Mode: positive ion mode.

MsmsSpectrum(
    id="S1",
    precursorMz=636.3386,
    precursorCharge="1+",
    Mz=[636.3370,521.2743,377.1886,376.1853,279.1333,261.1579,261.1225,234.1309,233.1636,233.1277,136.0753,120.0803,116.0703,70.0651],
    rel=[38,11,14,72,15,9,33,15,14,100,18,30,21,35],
    assignment=["precursor","C29H37N4O5+ (C5H9NO2 lost)","","C19H26N3O5+","C14H19N2O4+","","C14H17N2O3+","","","C13H17N2O2+","C8H10NO+","C8H10N+","C5H10NO2+","C4H8N+"]
)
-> Likely formula C34H45N5O7 ([M+H]+, ion C34H46N5O7+). Confidence 0.98. Observed at 288 s.
Ranked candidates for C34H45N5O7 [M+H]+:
  CCC(C)C(NC(=O)C(N)Cc1ccccc1)C(=O)N1CCCC1C(=O)NC(Cc1ccc(O)cc1)C(=O)N1CCCC1C(=O)O (in silico): 0.07
  CC(C)CC(NC(=O)C(N)Cc1ccccc1)C(=O)N1CCCC1C(=O)NC(Cc1ccc(O)cc1)C(=O)N1CCCC1C(=O)O (in silico): 0.03
  not listed: 0.90

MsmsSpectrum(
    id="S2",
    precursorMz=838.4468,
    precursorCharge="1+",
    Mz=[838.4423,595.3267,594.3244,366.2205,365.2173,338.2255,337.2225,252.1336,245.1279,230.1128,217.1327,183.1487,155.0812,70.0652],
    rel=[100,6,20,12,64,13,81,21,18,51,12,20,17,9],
    assignment=["precursor","","","","","","","C12H18N3O3+","C14H17N2O2+","C9H16N3O4+","C13H17N2O+","","C7H11N2O2+","C4H8N+"]
)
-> Likely formula C41H59N9O10 ([M+H]+, ion C41H60N9O10+). Confidence 0.90. Observed at 290 s.
Ranked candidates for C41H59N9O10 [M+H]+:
  CCC(C)C(NC(=O)C1CCCN1C(=O)CNC(=O)C1CCCN1C(=O)C(Cc1ccccc1)NC(=O)C1CCCN1)C(=O)N1CCCC1C(=O)NC(CC(N)=O)C(=O)O: 0.43
  CC(C)CC(NC(=O)C1CCCN1C(=O)CNC(=O)C1CCCN1C(=O)C(Cc1ccccc1)NC(=O)C1CCCN1)C(=O)N1CCCC1C(=O)NC(CC(N)=O)C(=O)O (in silico): 0.03
  not listed: 0.54

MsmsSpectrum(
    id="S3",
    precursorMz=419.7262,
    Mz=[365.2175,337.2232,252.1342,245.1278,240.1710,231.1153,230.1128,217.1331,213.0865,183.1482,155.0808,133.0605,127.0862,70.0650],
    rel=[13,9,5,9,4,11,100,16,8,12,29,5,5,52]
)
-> Unknown. Observed at 291 s.

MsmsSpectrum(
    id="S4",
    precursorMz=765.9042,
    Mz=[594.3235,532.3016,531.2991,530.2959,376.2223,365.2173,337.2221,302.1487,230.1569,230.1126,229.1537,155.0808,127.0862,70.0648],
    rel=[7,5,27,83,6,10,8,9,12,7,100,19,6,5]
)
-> No confident match or formula. Observed at 294 s.

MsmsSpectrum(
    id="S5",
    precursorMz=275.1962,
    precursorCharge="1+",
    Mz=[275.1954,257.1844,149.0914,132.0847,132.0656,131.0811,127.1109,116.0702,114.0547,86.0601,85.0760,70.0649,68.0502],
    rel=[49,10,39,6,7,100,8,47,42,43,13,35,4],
    assignment=["precursor","C13H25N2O3+ (H2O lost)","C5H13N2O3+ (C8H14O lost)","","C5H10NO3+ (C8H17NO lost)","C5H11N2O2+ (C8H16O2 lost)","C8H15O+ (C5H12N2O3 lost)","C5H10NO2+ (C8H17NO2 lost)","C5H8NO2+ (C8H19NO2 lost)","C4H8NO+ (C9H19NO3 lost)","C4H9N2+ (C9H18O4 lost)","C4H8N+","C4H6N+"]
)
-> The ion is C13H27N2O4+. Confidence 1.00. Observed at 310 s.

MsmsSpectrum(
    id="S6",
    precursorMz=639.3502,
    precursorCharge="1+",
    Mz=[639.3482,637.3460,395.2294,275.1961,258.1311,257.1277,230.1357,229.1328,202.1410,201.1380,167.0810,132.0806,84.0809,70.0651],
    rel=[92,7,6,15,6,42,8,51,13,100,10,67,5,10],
    assignment=["","","C19H31N4O5+","","","C15H17N2O2+","","C14H17N2O+","","C13H17N2+","C8H11N2O2+","C9H10N+","C5H10N+","C4H8N+"]
)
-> Likely formula C33H46N6O7 ([M+H]+, ion C33H47N6O7+). Confidence 0.93. Observed at 311 s.

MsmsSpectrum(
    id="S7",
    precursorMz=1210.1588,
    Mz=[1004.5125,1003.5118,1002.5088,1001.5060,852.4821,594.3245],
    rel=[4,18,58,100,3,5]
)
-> Not annotated. Observed at 312 s.

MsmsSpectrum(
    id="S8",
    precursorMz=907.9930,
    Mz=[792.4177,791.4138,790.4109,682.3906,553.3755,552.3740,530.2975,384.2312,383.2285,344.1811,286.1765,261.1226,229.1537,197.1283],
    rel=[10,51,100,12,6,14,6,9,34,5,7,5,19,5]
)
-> Unassigned. Observed at 327 s.

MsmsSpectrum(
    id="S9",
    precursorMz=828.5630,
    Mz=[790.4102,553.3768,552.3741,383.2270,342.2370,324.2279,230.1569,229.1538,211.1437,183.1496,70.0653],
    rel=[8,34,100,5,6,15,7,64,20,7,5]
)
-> Not annotated. Observed at 331 s.

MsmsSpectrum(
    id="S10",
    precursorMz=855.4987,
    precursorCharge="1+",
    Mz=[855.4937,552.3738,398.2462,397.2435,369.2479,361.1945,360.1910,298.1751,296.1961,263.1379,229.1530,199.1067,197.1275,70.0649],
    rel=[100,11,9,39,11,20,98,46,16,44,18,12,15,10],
    assignment=["precursor","","","","","","","C14H24N3O4+","C15H26N3O3+","C14H19N2O3+","","C9H15N2O3+","C10H17N2O2+","C4H8N+"]
)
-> Likely formula C43H66N8O10 ([M+H]+, ion C43H67N8O10+). Confidence 0.98. Observed at 335 s.
Ranked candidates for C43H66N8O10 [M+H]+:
  CC(C)C(NC(=O)C(NC(=O)C1CCCN1C(=O)C(N)C(C)O)C(C)C)C(=O)NC(C(=O)N1CCCC1C(=O)N1CCCC1C(=O)NC(Cc1ccccc1)C(=O)O)C(C)C: 0.46
  not listed: 0.54

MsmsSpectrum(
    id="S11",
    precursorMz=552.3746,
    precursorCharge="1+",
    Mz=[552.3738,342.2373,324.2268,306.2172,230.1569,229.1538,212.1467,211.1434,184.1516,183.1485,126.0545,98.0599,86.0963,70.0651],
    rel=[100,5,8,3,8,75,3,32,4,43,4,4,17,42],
    assignment=["precursor","C17H32N3O4+","C17H30N3O3+","C17H28N3O2+","","","","C11H19N2O2+","","","C6H8NO2+","C5H8NO+","C5H12N+","C4H8N+"]
)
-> Likely formula C28H49N5O6 ([M+H]+, ion C28H50N5O6+). Confidence 0.93. Observed at 339 s.
Ranked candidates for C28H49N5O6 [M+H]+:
  CC(C)CC(N)C(=O)N1CCCC1C(=O)NC(CC(C)C)C(=O)N1CCCC1C(=O)NC(CC(C)C)C(=O)O: 0.23
  CCC(C)C(N)C(=O)N1CCCC1C(=O)NC(C(=O)N1CCCC1C(=O)NC(C(=O)O)C(C)CC)C(C)CC (in silico): 0.08
  not listed: 0.69

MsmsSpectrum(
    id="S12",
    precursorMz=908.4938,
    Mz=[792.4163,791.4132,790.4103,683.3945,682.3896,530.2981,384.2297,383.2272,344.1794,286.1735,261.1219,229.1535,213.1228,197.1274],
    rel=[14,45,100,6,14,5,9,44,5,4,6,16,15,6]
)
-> No annotation. Observed at 342 s.

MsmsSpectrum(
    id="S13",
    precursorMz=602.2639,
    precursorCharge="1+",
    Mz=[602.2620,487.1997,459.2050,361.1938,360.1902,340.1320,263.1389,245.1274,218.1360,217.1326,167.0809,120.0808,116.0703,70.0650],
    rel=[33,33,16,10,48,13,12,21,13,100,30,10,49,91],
    assignment=["precursor","","C23H31N4O4S+ (C6H9NO3 lost)","","","C15H22N3O4S+","C14H19N2O3+","C14H17N2O2+","","C13H17N2O+","C8H11N2O2+","C8H10N+","C5H10NO2+","C4H8N+"]
)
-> Likely formula C29H39N5O7S ([M+H]+, ion C29H40N5O7S+). Confidence 0.99. Observed at 349 s.
Ranked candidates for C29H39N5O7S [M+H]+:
  CSCCC(NC(=O)C1CCC(=O)N1)C(=O)N1CCCC1C(=O)NC(Cc1ccccc1)C(=O)N1CCCC1C(=O)O (in silico): 0.17
  not listed: 0.83

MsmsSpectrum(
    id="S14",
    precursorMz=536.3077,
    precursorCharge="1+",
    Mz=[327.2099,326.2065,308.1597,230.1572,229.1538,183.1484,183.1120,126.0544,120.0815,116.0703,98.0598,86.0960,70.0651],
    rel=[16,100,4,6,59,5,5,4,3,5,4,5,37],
    assignment=["","C16H28N3O4+","C15H22N3O4+","","","","C9H15N2O2+","C6H8NO2+","","C5H10NO2+","","C5H12N+","C4H8N+"]
)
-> Likely formula C26H41N5O7 ([M+H]+, ion C26H42N5O7+). Confidence 0.99. Observed at 353 s.
Ranked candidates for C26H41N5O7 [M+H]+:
  CC(C)CC(NC(=O)C1CCCN1C(=O)C1CCCN1C(=O)C(NC(=O)C1CCC(=O)N1)C(C)C)C(=O)O (in silico): 0.08
  CCC(C)C(NC(=O)C1CCCN1C(=O)C1CCCN1C(=O)C(NC(=O)C1CCC(=O)N1)C(C)C)C(=O)O (in silico): 0.05
  not listed: 0.87

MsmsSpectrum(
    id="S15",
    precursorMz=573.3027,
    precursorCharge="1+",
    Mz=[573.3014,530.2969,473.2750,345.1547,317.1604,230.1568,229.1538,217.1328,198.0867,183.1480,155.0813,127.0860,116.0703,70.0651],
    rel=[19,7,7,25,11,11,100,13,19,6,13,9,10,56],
    assignment=["precursor","C27H40N5O6+ (HNCO lost)","C25H37N4O5+ (C3H4N2O2 lost)","C17H21N4O4+","","","","C13H17N2O+","C8H12N3O3+","","C7H11N2O2+","C6H11N2O+","C5H10NO2+","C4H8N+"]
)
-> Likely formula C28H40N6O7 ([M+H]+, ion C28H41N6O7+). Confidence 0.97. Observed at 356 s.

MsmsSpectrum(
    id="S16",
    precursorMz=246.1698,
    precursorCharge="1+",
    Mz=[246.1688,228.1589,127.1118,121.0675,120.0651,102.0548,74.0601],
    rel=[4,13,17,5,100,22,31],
    assignment=["precursor","C12H22NO3+ (H2O lost)","C8H15O+ (C4H9NO3 lost)","","C4H10NO3+ (C8H14O lost)","C4H8NO2+ (C8H16O2 lost)","C3H8NO+ (C9H16O3 lost)"]
)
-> The ion is C12H24NO4+. Confidence 1.00. Observed at 361 s.

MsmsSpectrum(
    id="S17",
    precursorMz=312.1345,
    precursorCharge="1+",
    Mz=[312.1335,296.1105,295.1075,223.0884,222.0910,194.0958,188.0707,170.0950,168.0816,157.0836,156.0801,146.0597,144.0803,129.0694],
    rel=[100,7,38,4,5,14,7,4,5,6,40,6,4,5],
    assignment=["precursor","","C17H15N2O3+ (NH3 lost)","","C15H12NO+ (C2H6N2O2 lost)","C14H12N+ (C3H6N2O3 lost)","C11H10NO2+ (C6H8N2O lost)","","","","C11H10N+ (C6H8N2O3 lost)","C9H8NO+ (C8H10N2O2 lost)","C10H10N+ (C7H8N2O3 lost)","C10H9+ (C7H9N3O3 lost)"]
)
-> The ion is C17H18N3O3+. Confidence 0.99. Observed at 366 s.

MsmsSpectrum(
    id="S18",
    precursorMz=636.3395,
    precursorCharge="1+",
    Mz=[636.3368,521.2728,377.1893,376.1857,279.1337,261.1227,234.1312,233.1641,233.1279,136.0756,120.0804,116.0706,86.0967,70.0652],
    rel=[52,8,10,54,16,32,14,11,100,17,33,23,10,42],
    assignment=["precursor","C29H37N4O5+ (C5H9NO2 lost)","","C19H26N3O5+","C14H19N2O4+","C14H17N2O3+","","C14H21N2O+","C13H17N2O2+","C8H10NO+","C8H10N+","C5H10NO2+","C5H12N+","C4H8N+"]
)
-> Likely formula C34H45N5O7 ([M+H]+, ion C34H46N5O7+). Confidence 0.98. Observed at 367 s.
Ranked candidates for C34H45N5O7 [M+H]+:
  CCC(C)C(NC(=O)C(N)Cc1ccccc1)C(=O)N1CCCC1C(=O)NC(Cc1ccc(O)cc1)C(=O)N1CCCC1C(=O)O (in silico): 0.07
  CC(C)CC(NC(=O)C(N)Cc1ccccc1)C(=O)N1CCCC1C(=O)NC(Cc1ccc(O)cc1)C(=O)N1CCCC1C(=O)O (in silico): 0.03
  not listed: 0.90

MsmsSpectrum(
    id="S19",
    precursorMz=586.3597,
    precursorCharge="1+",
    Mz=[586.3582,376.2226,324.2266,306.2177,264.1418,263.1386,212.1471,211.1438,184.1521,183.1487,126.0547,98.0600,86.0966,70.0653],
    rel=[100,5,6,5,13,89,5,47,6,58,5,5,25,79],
    assignment=["precursor","C20H30N3O4+","C17H30N3O3+","C17H28N3O2+","","C14H19N2O3+","","C11H19N2O2+","","","C6H8NO2+","C5H8NO+","C5H12N+","C4H8N+"]
)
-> Likely formula C31H47N5O6 ([M+H]+, ion C31H48N5O6+). Confidence 1.00. Observed at 372 s.
Ranked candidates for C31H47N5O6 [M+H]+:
  CC(C)CC(N)C(=O)N1CCCC1C(=O)NC(CC(C)C)C(=O)N1CCCC1C(=O)NC(Cc1ccccc1)C(=O)O: 0.27
  CCC(C)C(NC(=O)C1CCCN1C(=O)C(N)CC(C)C)C(=O)N1CCCC1C(=O)NC(Cc1ccccc1)C(=O)O (in silico): 0.06
  CCC(C)C(N)C(=O)N1CCCC1C(=O)NC(CC(C)C)C(=O)N1CCCC1C(=O)NC(Cc1ccccc1)C(=O)O (in silico): 0.03
  not listed: 0.64

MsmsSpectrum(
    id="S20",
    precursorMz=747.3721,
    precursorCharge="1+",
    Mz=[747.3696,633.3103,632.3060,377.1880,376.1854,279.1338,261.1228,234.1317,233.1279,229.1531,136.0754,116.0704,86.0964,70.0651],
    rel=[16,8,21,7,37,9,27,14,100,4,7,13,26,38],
    assignment=["precursor","","C34H42N5O7+ (C5H9NO2 lost)","","C19H26N3O5+","","C14H17N2O3+","","C13H17N2O2+","","C8H10NO+","C5H10NO2+","C5H12N+","C4H8N+"]
)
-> Likely formula C39H50N6O9 ([M+H]+, ion C39H51N6O9+). Confidence 0.99. Observed at 382 s.
Ranked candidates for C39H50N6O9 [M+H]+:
  CC(C)CC(NC(=O)C(Cc1ccccc1)NC(=O)C1CCC(=O)N1)C(=O)N1CCCC1C(=O)NC(Cc1ccc(O)cc1)C(=O)N1CCCC1C(=O)O (in silico): 0.16
  not listed: 0.84

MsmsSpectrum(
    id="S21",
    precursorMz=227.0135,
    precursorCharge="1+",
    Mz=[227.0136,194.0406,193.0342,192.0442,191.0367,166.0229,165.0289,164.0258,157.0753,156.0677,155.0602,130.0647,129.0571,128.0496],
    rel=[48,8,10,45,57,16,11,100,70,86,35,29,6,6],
    assignment=["precursor","","","C10H9ClN2+•","C10H8ClN2+ (HCl lost)","","","C9H7ClN+ (CH2ClN lost)","C10H9N2+ (Cl2 lost)","","","C9H8N+ (CHCl2N lost)","","C9H6N+ (CH3Cl2N lost)"]
)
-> Likely formula C10H8Cl2N2 ([M+H]+, ion C10H9Cl2N2+). Confidence 0.99. Observed at 395 s.
Ranked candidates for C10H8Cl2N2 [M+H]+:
  aminopyrrolnitrin, Nc1c(Cl)cccc1-c1c[nH]cc1Cl: 0.61
  not listed: 0.39

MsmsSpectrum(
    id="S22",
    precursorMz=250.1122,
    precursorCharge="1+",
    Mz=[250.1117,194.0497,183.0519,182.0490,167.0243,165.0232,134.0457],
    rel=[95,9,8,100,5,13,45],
    assignment=["precursor","C7H8N5S+ (C4H8 lost)","","C6H8N5S+ (C5H8 lost)","","C6H5N4S+ (C5H11N lost)","C5H4N5+ (C6H12S lost)"]
)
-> The ion is C11H16N5S+. Confidence 0.99. Observed at 399 s.

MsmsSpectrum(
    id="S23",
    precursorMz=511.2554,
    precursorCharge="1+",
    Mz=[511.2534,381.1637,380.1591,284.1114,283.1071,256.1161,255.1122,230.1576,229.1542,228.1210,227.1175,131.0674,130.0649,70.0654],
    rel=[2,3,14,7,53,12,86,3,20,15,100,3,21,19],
    assignment=["precursor","","C21H22N3O4+ (C6H13NO2 lost)","","C16H15N2O3+","","C15H15N2O2+","","","","C14H15N2O+","","C9H8N+","C4H8N+"]
)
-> Likely formula C27H34N4O6 ([M+H]+, ion C27H35N4O6+). Confidence 0.97. Observed at 400 s.

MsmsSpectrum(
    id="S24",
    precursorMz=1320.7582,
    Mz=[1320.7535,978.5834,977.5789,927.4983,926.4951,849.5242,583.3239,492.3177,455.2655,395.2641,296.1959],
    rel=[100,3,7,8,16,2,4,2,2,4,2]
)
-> Unknown. Observed at 405 s.

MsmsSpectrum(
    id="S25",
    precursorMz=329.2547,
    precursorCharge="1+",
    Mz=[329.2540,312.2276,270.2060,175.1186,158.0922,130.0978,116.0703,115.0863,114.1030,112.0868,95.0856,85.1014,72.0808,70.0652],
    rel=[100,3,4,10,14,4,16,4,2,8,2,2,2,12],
    assignment=["precursor","C16H30N3O3+ (NH3 lost)","C15H28NO3+ (*CCCC(NC(=O)CCCCCCCCC)C(=O)O)","C6H15N4O2+ (*NC(CCCN=C(N)N)C(=O)O)","C6H12N3O2+ (*C(CCCN=C(N)N)C(=O)O)","C5H12N3O+ (C11H21NO2 lost)","C5H10NO2+","C5H11N2O+","C5H12N3+","C5H10N3+","C7H11+","C6H13+ (*CCCCCC)","C4H10N+","C4H8N+"]
)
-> Level 2: C10:0 N-Acyl Arginine | C16H32N4O3 | [M+H]+ | CCCCCCCCCC(=O)NC(CCCN=C(N)N)C(=O)O. Observed at 406 s.

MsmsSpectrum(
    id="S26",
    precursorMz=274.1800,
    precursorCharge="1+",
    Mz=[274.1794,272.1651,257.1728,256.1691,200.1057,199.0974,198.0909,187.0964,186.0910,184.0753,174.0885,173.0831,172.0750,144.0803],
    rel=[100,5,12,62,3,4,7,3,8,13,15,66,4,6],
    assignment=["precursor","","","C17H22NO+ (H2O lost)","C13H14NO+ (C4H10O lost)","","","","C12H12NO+ (C5H12O lost)","","","C11H11NO+•","C11H10NO+ (C6H14O lost)","C10H10N+ (C7H14O2 lost)"]
)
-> Likely formula C17H23NO2 ([M+H]+, ion C17H24NO2+). Confidence 1.00. Observed at 411 s.
Ranked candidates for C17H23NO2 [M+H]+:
  Cc1c(CCCCCCCO)[nH]c2ccccc2c1=O (in silico): 0.10
  Cc1c(CCCCCC(C)O)[nH]c2ccccc2c1=O (in silico): 0.03
  not listed: 0.87

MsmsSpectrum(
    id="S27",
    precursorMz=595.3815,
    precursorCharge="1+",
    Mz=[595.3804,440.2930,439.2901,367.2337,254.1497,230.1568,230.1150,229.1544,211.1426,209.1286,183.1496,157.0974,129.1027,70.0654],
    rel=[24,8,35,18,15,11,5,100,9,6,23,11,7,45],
    assignment=["precursor","","C22H39N4O5+ (C7H12N2O2 lost)","C18H31N4O4+","C12H20N3O3+","","","","","C11H17N2O2+","","C7H13N2O2+","C6H13N2O+","C4H8N+"]
)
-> Likely formula C29H50N6O7 ([M+H]+, ion C29H51N6O7+). Confidence 0.97. Observed at 423 s.

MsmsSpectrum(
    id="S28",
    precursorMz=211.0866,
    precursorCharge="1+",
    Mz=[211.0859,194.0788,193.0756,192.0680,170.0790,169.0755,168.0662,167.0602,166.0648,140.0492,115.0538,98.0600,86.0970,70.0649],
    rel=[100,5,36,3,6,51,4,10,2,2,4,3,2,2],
    assignment=["precursor","","C13H9N2+ (H2O lost)","","","C11H9N2+ (C2H2O lost)","","C11H7N2+ (C2H4O lost)","C12H8N+ (CH3NO lost)","","","","",""]
)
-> [M+H]+ of 1-acetyl beta carboline (C13H10N2O); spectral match. CC(=O)c1nccc2c1[nH]c1ccccc12. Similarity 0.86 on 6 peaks. Observed at 431 s.

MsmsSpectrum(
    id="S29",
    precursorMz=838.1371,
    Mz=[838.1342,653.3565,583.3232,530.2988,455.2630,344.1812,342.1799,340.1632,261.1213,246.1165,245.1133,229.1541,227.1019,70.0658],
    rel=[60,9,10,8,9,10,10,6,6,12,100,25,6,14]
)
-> Unassigned. Observed at 434 s.

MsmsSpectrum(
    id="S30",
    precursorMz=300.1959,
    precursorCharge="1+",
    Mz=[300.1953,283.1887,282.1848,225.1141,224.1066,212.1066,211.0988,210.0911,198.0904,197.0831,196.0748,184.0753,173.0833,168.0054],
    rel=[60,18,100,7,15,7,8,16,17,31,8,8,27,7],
    assignment=["precursor","","C19H24NO+ (H2O lost)","","","C14H14NO+ (C5H12O lost)","","","C13H12NO+ (C6H14O lost)","C13H11NO+•","","C12H10NO+ (C7H16O lost)","C11H11NO+•",""]
)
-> Likely formula C19H25NO2 ([M+H]+, ion C19H26NO2+). Likely class: Quinolines and derivatives. Confidence 0.95. Observed at 438 s.
Ranked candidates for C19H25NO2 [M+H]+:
  1-hydroxy-3-methyl-2-[(E)-non-2-enyl]quinolin-4-one, CCCCCCC=CCc1c(C)c(=O)c2ccccc2n1O: 0.30
  2-[(E)-1-hydroxynon-2-enyl]-3-methyl-1H-quinolin-4-one, CCCCCCC=CC(O)c1[nH]c2ccccc2c(=O)c1C: 0.12
  not listed: 0.58

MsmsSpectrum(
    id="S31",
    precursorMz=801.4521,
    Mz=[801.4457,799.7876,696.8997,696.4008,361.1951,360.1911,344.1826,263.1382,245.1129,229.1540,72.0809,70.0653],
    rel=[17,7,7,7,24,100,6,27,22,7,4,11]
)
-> No annotation. Observed at 449 s.

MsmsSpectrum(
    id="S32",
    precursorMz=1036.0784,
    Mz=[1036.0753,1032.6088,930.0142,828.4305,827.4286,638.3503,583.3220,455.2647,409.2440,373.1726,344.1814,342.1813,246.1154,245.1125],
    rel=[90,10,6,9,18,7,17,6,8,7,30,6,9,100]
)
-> Not annotated. Observed at 460 s.

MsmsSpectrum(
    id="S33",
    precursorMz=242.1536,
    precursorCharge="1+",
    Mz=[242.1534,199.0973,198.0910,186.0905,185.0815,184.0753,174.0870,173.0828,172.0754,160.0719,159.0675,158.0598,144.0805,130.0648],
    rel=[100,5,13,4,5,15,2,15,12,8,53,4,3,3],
    assignment=["precursor","","C13H12NO+ (C3H8 lost)","C12H12NO+ (C4H8 lost)","","C12H10NO+ (C4H10 lost)","","C11H11NO+•","C11H10NO+ (C5H10 lost)","","C10H9NO+•","C10H8NO+ (C6H12 lost)","C10H10N+ (C6H10O lost)","C9H8N+ (C7H12O lost)"]
)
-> The ion is C16H20NO+. Confidence 1.00. Observed at 468 s.

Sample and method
Organism: Burkholderia
Acquired on: impact
Extract: solid-phase extraction
Strain: Burkholderia ambifaria H14274
Medium: LB
Time: 24 h
Title: Burkholderia trimethoprim LB
Tags: Burkholderia, Trimethoprim
MassIVE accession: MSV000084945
